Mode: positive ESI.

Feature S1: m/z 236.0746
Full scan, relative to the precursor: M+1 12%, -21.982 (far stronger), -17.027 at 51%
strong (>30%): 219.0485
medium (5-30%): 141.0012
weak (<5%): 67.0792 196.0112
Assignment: Ion formula C12H14NO2S+; adduct and structure open. Elutes at 831 s. Energy setting: 30.
Peak formulas, by exact mass: 141.0012 C6H5O2S+ loss of C6H9N; 219.0485 C12H11O2S+ loss of NH3

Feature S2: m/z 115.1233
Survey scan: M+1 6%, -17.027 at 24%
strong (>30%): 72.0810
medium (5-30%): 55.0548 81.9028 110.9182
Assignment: Ion formula C6H15N2+; adduct and structure open. Elutes at 832 s. Energy setting: 30.
Peak formulas, by exact mass: 55.0548 C4H7+ loss of C2H8N2; 72.0810 C4H10N+ loss of C2H5N

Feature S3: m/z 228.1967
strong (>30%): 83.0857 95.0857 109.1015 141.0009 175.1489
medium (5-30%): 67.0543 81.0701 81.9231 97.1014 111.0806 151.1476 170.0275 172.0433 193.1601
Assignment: Ion formula C13H26NO2+; adduct and structure open. Elutes at 831 s. Energy setting: 30.
Peak formulas, by exact mass: 67.0543 C5H7+; 81.0701 C6H9+; 83.0857 C6H11+; 95.0857 C7H11+; 97.1014 C7H13+; 109.1015 C8H13+; 111.0806 C7H11O+; 151.1476 C11H19+ loss of C2H7NO2; 175.1489 C13H19+ loss of 2 H2O + NH3; 193.1601 C13H21O+ loss of H2O + NH3

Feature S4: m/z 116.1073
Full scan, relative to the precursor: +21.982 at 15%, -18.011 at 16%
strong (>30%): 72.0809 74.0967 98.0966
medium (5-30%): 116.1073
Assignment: Ion formula C6H14NO+; adduct and structure open. Elutes at 831 s. Energy setting: 30.
Peak formulas, by exact mass: 72.0809 C4H10N+ loss of C2H4O; 74.0967 C4H12N+ loss of C2H2O; 98.0966 C6H12N+ loss of H2O; 116.1073 C6H14NO+ (precursor)

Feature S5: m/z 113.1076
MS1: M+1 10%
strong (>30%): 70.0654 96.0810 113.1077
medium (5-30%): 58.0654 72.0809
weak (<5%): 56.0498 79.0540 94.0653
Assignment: Ion formula C6H13N2+; adduct and structure open. Elutes at 831 s. Energy setting: 30.
Peak formulas, by exact mass: 56.0498 C3H6N+ loss of C3H7N; 58.0654 C3H8N+ loss of C3H5N; 70.0654 C4H8N+ loss of C2H5N; 72.0809 C4H10N+ loss of C2H3N; 96.0810 C6H10N+ loss of NH3; 113.1077 C6H13N2+ (precursor)

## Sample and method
Source: Homo sapiens
Acquired on: Thermo Q Exactive Plus Orbitrap
Run details: material: jejunum lumen supernatant; method: HILIC, positive mode; time: time point 2; factor: Time point 2
Title: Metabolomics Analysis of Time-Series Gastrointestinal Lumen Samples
